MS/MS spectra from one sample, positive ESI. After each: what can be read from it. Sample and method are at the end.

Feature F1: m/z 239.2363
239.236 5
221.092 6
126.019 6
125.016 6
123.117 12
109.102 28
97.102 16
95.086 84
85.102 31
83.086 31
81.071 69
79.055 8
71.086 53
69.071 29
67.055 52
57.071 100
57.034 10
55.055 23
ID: Ion formula C16H31O+; adduct and structure open. Likely class: Fatty Acyls. (p = 1.00). Retention time: 1 s.
Peak formulas, by exact mass: 239.236 precursor | 123.117 C9H15+ | 109.102 C8H13+ | 97.102 C7H13+ | 95.086 C7H11+ | 85.102 C6H13+ | 83.086 C6H11+ | 81.071 C6H9+ | 79.055 C6H7+ | 71.086 C5H11+ | 69.071 C5H9+ | 67.055 C5H7+ | 57.071 C4H9+ | 57.034 C3H5O+ | 55.055 C4H7+

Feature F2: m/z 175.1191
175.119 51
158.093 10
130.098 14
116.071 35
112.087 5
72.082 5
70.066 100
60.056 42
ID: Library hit: Arginine; C6H14N4O2; [M+H]+; N=C(N)NCCCC(N)C(=O)O. Compound class: Carboxylic acids and derivatives. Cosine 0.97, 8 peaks. Retention time: 15 s.
Peak formulas, by exact mass: 175.119 precursor | 158.093 C6H12N3O2+ (loss of NH3) | 130.098 C5H12N3O+ (loss of CH3NO) | 116.071 C5H10NO2+ from *CCCC(N)C(=O)O | 112.087 C5H10N3+ (loss of CH5NO2) | 72.082 C4H10N+ | 70.066 C4H8N+

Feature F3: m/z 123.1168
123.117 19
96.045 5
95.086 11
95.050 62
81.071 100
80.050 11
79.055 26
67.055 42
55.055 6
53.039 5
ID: Ion formula C9H15+; adduct and structure open. (p = 0.98). Retention time: 2 s.
Peak formulas, by exact mass: 123.117 precursor | 95.086 C7H11+ (loss of C2H4) | 81.071 C6H9+ (loss of C3H6) | 79.055 C6H7+ (loss of C3H8) | 67.055 C5H7+ (loss of C4H8) | 55.055 C4H7+ (loss of C5H8) | 53.039 C4H5+ (loss of C5H10)

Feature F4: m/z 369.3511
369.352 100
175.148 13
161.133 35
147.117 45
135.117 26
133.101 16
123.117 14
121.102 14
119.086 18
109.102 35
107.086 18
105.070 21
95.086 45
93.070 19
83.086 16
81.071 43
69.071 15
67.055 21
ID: Ion formula C27H45+; adduct and structure open. Likely class: Steroids and steroid derivatives. (p = 1.00). Retention time: 47 s.
Peak formulas, by exact mass: 369.352 precursor | 175.148 C13H19+ | 161.133 C12H17+ | 147.117 C11H15+ | 135.117 C10H15+ | 133.101 C10H13+ | 123.117 C9H15+ | 121.102 C9H13+ | 119.086 C9H11+ | 109.102 C8H13+ | 107.086 C8H11+ | 105.070 C8H9+ | 95.086 C7H11+ | 93.070 C7H9+ | 83.086 C6H11+ | 81.071 C6H9+ | 69.071 C5H9+ | 67.055 C5H7+

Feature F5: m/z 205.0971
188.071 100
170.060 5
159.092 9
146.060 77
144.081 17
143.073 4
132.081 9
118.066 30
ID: Level 2: Tryptophan | C11H12N2O2 | [M+H]+ | NC(Cc1c[nH]c2ccccc12)C(=O)O Alternative with the same formula: O=C(O)CNCc1c[nH]c2ccccc12. (Organoheterocyclic compounds / Indoles and derivatives). Retention time: 40 s.
Peak formulas, by exact mass: 188.071 C11H10NO2+ (loss of NH3) | 170.060 C11H8NO+ (loss of H2O + NH3) | 159.092 C10H11N2+ (loss of CH2O2) | 146.060 C9H8NO+ (loss of C2H5NO) | 144.081 C10H10N+ (loss of CH3NO2) | 132.081 C9H10N+ (loss of C2H3NO2) | 118.066 C8H8N+ (loss of C3H5NO2)

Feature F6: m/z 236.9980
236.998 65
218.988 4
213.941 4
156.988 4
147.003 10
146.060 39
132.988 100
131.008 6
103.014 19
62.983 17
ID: Not annotated. Retention time: 28 s.

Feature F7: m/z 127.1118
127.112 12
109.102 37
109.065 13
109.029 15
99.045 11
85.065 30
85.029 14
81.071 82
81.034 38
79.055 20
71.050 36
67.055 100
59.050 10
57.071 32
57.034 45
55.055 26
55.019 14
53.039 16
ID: C8H15O+; most likely C8H14O as [M+H]+. No structure assigned. (p = 0.94). Retention time: 3 s.
Peak formulas, by exact mass: 127.112 precursor | 109.102 C8H13+ (loss of H2O) | 85.065 C5H9O+ (loss of C3H6) | 81.071 C6H9+ (loss of C2H6O) | 79.055 C6H7+ (loss of C2H8O) | 71.050 C4H7O+ (loss of C4H8) | 67.055 C5H7+ (loss of C3H8O) | 59.050 C3H7O+ (loss of C5H8) | 57.071 C4H9+ (loss of C4H6O) | 57.034 C3H5O+ (loss of C5H10) | 55.055 C4H7+ (loss of C4H8O) | 55.019 C3H3O+ (loss of C5H12) | 53.039 C4H5+ (loss of C4H10O)
Possible structures for C8H14O [M+H]+ (probability): Oct-1-en-3-one, C=CC(=O)CCCCC 27% | 3-ethenylhex-1-en-3-ol, C=CC(O)(C=C)CCC 5% | octa-1,5-dien-4-ol, C=CCC(O)C=CCC 4% | 4-methylhepta-1,6-dien-4-ol, C=CCC(C)(O)CC=C 4% | not listed 60%

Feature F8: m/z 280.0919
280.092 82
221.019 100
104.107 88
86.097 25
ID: Level 2: Glycero-3-phosphocholine | C8H20NO6P | [M+Na]+ | C[N+](C)(C)CCOP(=O)([O-])OCC(O)CO. Compound class: Lipids and lipid-like molecules / Glycerophospholipids. Retention time: 15 s.
Peak formulas, by exact mass: 280.092 precursor | 221.019 C5H11NaO6P+ from *CCOP(=O)([O-])OCC(O)CO | 104.107 C5H14NO+ choline | 86.097 C5H12N+

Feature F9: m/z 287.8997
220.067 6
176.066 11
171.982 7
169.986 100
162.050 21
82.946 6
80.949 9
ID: Unassigned. Retention time: 20 s.

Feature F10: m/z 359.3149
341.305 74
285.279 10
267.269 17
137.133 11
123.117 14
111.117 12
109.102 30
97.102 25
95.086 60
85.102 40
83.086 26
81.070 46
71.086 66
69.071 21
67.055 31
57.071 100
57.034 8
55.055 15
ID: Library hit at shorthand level: MG 18:0 | C21H42O4 | [M+H]+. Compound class: monoacylglycerol. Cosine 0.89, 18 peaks. Retention time: 13 s.
Peak formulas, by exact mass: 341.305 C21H41O3+ (loss of H2O) | 137.133 C10H17+ | 123.117 C9H15+ | 111.117 C8H15+ | 109.102 C8H13+ | 97.102 C7H13+ | 95.086 C7H11+ | 85.102 C6H13+ | 83.086 C6H11+ | 81.070 C6H9+ | 71.086 C5H11+ | 69.071 C5H9+ | 67.055 C5H7+ | 57.071 C4H9+ | 57.034 C3H5O+ | 55.055 C4H7+

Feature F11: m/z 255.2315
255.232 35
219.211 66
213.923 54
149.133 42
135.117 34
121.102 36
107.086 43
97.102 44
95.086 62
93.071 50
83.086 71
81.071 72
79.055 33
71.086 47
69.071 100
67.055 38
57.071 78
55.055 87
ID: Ion formula C16H31O2+; adduct and structure open. Likely class: Fatty Acyls. (p = 1.00). Retention time: 47 s.
Peak formulas, by exact mass: 255.232 precursor | 219.211 C16H27+ (loss of 2 H2O) | 135.117 C10H15+ | 121.102 C9H13+ | 107.086 C8H11+ | 97.102 C7H13+ | 95.086 C7H11+ | 93.071 C7H9+ | 83.086 C6H11+ | 81.071 C6H9+ | 79.055 C6H7+ | 71.086 C5H11+ | 69.071 C5H9+ | 67.055 C5H7+ | 57.071 C4H9+ | 55.055 C4H7+

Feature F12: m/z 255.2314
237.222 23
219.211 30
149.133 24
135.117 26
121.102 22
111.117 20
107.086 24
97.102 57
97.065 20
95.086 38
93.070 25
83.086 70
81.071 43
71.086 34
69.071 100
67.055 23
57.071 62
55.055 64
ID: Ion formula C16H31O2+; adduct and structure open. Likely class: Fatty Acyls. (p = 1.00). Retention time: 9 s.
Peak formulas, by exact mass: 237.222 C16H29O+ (loss of H2O) | 219.211 C16H27+ (loss of 2 H2O) | 135.117 C10H15+ | 121.102 C9H13+ | 111.117 C8H15+ | 107.086 C8H11+ | 97.102 C7H13+ | 97.065 C6H9O+ | 95.086 C7H11+ | 93.070 C7H9+ | 83.086 C6H11+ | 81.071 C6H9+ | 71.086 C5H11+ | 69.071 C5H9+ | 67.055 C5H7+ | 57.071 C4H9+ | 55.055 C4H7+

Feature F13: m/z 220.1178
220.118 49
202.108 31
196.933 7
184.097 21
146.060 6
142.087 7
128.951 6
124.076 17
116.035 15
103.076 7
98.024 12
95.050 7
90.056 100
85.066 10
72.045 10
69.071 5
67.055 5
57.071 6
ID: pantothenic acid, C9H17NO5, [M+H]+, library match (level 2). SMILES C(CNC(=O)C(O)C(C)(C)CO)C(=O)O. Class: Organic oxygen compounds / Organooxygen compounds. Retention time: 40 s.
Peak formulas, by exact mass: 220.118 precursor | 202.108 C9H16NO4+ (loss of H2O) | 184.097 C9H14NO3+ (loss of 2 H2O) | 142.087 C7H12NO2+ (loss of C2H6O3) | 124.076 C7H10NO+ (loss of C2H8O4) | 116.035 C4H6NO3+ from *C(=O)NCCC(=O)O | 103.076 C5H11O2+ from *C(O)C(C)(C)CO | 98.024 C4H4NO2+ | 95.050 C6H7O+ | 90.056 C3H8NO2+ | 85.066 C5H9O+ | 72.045 C3H6NO+ | 69.071 C5H9+ | 67.055 C5H7+ | 57.071 C4H9+

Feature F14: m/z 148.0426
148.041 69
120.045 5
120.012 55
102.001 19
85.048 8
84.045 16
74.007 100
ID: No annotation. Retention time: 33 s.

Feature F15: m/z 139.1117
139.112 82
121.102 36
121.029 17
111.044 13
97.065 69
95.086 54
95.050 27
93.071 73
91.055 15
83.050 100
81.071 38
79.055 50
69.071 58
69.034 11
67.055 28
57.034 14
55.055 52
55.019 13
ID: Ion formula C9H15O+; adduct and structure open. (p = 1.00). Retention time: 3 s.
Peak formulas, by exact mass: 139.112 precursor | 121.102 C9H13+ (loss of H2O) | 97.065 C6H9O+ (loss of C3H6) | 95.086 C7H11+ (loss of C2H4O) | 95.050 C6H7O+ (loss of C3H8) | 93.071 C7H9+ (loss of C2H6O) | 91.055 C7H7+ (loss of C2H8O) | 83.050 C5H7O+ (loss of C4H8) | 81.071 C6H9+ (loss of C3H6O) | 79.055 C6H7+ (loss of C3H8O) | 69.071 C5H9+ (loss of C4H6O) | 69.034 C4H5O+ (loss of C5H10) | 67.055 C5H7+ (loss of C4H8O) | 57.034 C3H5O+ (loss of C6H10) | 55.055 C4H7+ (loss of C5H8O) | 55.019 C3H3O+ (loss of C6H12)

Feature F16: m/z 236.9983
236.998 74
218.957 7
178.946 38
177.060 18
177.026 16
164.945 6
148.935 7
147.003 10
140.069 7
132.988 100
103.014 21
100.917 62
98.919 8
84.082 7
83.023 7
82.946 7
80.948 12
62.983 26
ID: No confident match or formula. Retention time: 18 s.

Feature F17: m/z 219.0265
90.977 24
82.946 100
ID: No annotation. Retention time: 20 s.

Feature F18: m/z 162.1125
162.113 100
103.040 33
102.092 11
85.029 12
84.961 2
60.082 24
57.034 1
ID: Ion formula C7H16NO3+; adduct and structure open. (p = 1.00). Retention time: 27 s.
Peak formulas, by exact mass: 162.113 precursor | 103.040 C4H7O3+ (loss of C3H9N) | 102.092 C5H12NO+ (loss of C2H4O2) | 85.029 C4H5O2+ (loss of C3H11NO) | 60.082 C3H10N+ | 57.034 C3H5O+

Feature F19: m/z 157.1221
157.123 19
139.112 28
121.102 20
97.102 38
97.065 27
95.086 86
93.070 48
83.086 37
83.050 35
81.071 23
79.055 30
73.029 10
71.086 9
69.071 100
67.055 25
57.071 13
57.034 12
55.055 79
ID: C9H17O2+; most likely C9H16O2 as [M+H]+. No structure assigned. Likely class: Lactones. (p = 0.95). Retention time: 3 s.
Peak formulas, by exact mass: 157.123 precursor | 139.112 C9H15O+ (loss of H2O) | 121.102 C9H13+ (loss of 2 H2O) | 97.102 C7H13+ (loss of C2H4O2) | 97.065 C6H9O+ (loss of C3H8O) | 95.086 C7H11+ (loss of C2H6O2) | 93.070 C7H9+ (loss of C2H8O2) | 83.086 C6H11+ (loss of C3H6O2) | 83.050 C5H7O+ (loss of C4H10O) | 81.071 C6H9+ (loss of C3H8O2) | 79.055 C6H7+ (loss of C3H10O2) | 73.029 C3H5O2+ (loss of C6H12) | 71.086 C5H11+ (loss of C4H6O2) | 69.071 C5H9+ (loss of C4H8O2) | 67.055 C5H7+ (loss of C4H10O2) | 57.071 C4H9+ | 57.034 C3H5O+ | 55.055 C4H7+
Possible structures for C9H16O2 [M+H]+ (probability): Hept-trans-2-en-1-yl acetate, CCCCC=CCOC(C)=O 7% | hex-2-en-1-yl propanoate, CCCC=CCOC(=O)CC 6% | Delta-nonalactone, CCCCC1CCCC(=O)O1 4% | Allyl hexanoate, C=CCOC(=O)CCCCC 3% | not listed 80%

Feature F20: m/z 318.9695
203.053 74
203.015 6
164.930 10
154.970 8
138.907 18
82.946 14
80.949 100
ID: Unassigned. Retention time: 23 s.

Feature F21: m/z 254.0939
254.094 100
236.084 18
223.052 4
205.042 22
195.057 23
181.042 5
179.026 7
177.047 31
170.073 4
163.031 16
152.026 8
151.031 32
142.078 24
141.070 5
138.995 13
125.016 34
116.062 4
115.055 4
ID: C13H17ClNO2+; most likely C13H16ClNO2 as [M+H]+. No structure assigned. Likely class: Benzene and substituted derivatives. (p = 0.99). Retention time: 37 s.
Peak formulas, by exact mass: 254.094 precursor | 236.084 C13H15ClNO+ (loss of H2O) | 205.042 C12H10ClO+ (loss of CH7NO) | 195.057 C11H12ClO+ (loss of C2H5NO) | 181.042 C10H10ClO+ (loss of C3H7NO) | 179.026 C10H8ClO+ (loss of C3H9NO) | 177.047 C11H10Cl+ (loss of C2H7NO2) | 170.073 C9H13ClN+ (loss of C4H4O2) | 163.031 C10H8Cl+ (loss of C3H9NO2) | 152.026 C8H7ClN+ | 151.031 C9H8Cl+ | 142.078 C11H10+• | 141.070 C11H9+ | 138.995 C7H4ClO+ | 125.016 C7H6Cl+ | 116.062 C9H8+• | 115.055 C9H7+
Possible structures for C13H16ClNO2 [M+H]+ (probability): Cyclohexanone, 2-(2-chlorophenyl)-6-hydroxy-2-(methylamino), CNC1(c2ccccc2Cl)CCCC(O)C1=O 35% | 4-Hydroxyketamine, CNC1(c2ccccc2Cl)CC(O)CCC1=O 12% | CNC1(c2ccccc2Cl)CCC(O)CC1=O 11% | not listed 42%

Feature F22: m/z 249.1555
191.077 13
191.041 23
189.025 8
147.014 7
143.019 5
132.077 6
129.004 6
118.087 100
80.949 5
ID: Not annotated. Retention time: 21 s.

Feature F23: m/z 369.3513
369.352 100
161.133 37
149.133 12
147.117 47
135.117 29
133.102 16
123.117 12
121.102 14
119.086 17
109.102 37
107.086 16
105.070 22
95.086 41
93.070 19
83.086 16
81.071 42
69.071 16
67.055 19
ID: Ion formula C27H45+; adduct and structure open. Likely class: Steroids and steroid derivatives. (p = 1.00). Retention time: 36 s.
Peak formulas, by exact mass: 369.352 precursor | 161.133 C12H17+ | 149.133 C11H17+ | 147.117 C11H15+ | 135.117 C10H15+ | 133.102 C10H13+ | 123.117 C9H15+ | 121.102 C9H13+ | 119.086 C9H11+ | 109.102 C8H13+ | 107.086 C8H11+ | 105.070 C8H9+ | 95.086 C7H11+ | 93.070 C7H9+ | 83.086 C6H11+ | 81.071 C6H9+ | 69.071 C5H9+ | 67.055 C5H7+

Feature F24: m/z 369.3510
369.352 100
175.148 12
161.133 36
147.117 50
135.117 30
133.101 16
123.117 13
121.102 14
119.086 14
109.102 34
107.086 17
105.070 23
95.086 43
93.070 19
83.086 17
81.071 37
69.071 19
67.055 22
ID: Ion formula C27H45+; adduct and structure open. Likely class: Steroids and steroid derivatives. (p = 1.00). Retention time: 12 s.
Peak formulas, by exact mass: 369.352 precursor | 175.148 C13H19+ | 161.133 C12H17+ | 147.117 C11H15+ | 135.117 C10H15+ | 133.101 C10H13+ | 123.117 C9H15+ | 121.102 C9H13+ | 119.086 C9H11+ | 109.102 C8H13+ | 107.086 C8H11+ | 105.070 C8H9+ | 95.086 C7H11+ | 93.070 C7H9+ | 83.086 C6H11+ | 81.071 C6H9+ | 69.071 C5H9+ | 67.055 C5H7+

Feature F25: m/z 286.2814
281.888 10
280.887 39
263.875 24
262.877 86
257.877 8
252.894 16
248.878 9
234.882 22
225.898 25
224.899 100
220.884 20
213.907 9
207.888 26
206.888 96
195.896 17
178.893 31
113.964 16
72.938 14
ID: Not annotated. Retention time: 14 s.

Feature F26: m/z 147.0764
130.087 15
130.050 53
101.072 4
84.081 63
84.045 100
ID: C5H10N2O3, seen as [M+H]+. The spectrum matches Glutamine, N=C(O)CCC(N)C(=O)O (MSI level 2). (Organic acids and derivatives > Carboxylic acids and derivatives). Retention time: 20 s.
Peak formulas, by exact mass: 130.050 C5H8NO3+ (loss of NH3) | 101.072 C4H9N2O+ (loss of CH2O2) | 84.045 C4H6NO+ (loss of CH5NO2)

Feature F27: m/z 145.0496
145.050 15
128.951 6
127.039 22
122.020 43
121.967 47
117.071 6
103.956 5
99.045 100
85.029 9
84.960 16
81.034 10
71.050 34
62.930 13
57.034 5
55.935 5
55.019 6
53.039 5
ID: Ion formula C6H9O4+; adduct and structure open. (p = 0.99). Retention time: 33 s.
Peak formulas, by exact mass: 145.050 precursor | 127.039 C6H7O3+ (loss of H2O) | 99.045 C5H7O2+ (loss of CH2O2) | 85.029 C4H5O2+ (loss of C2H4O2) | 81.034 C5H5O+ (loss of CH2O2 + H2O) | 71.050 C4H7O+ (loss of C2H2O3) | 57.034 C3H5O+ (loss of C3H4O3) | 55.019 C3H3O+ (loss of C3H6O3) | 53.039 C4H5+ (loss of C2H4O4)

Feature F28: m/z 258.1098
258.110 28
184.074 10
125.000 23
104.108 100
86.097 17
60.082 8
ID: Unassigned. Retention time: 27 s.

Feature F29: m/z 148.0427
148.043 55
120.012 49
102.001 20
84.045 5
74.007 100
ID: Ion formula C5H10NO2S+; adduct and structure open. Likely class: Carboxylic acids and derivatives. (p = 0.94). Retention time: 23 s.
Peak formulas, by exact mass: 148.043 precursor | 120.012 C3H6NO2S+ (loss of C2H4) | 102.001 C3H4NOS+ (loss of C2H6O) | 84.045 C4H6NO+ (loss of CH4OS) | 74.007 C2H4NS+ (loss of C3H6O2)

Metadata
Sample origin: Mus musculus
Acquired on: Q Exactive Plus
Health: healthy
Extract: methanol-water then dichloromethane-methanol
Material: plasma
Method: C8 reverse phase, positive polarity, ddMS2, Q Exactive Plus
Latitude and longitude as deposited: 35.19 N, 97.44 W
Treatment: uninfected control
Data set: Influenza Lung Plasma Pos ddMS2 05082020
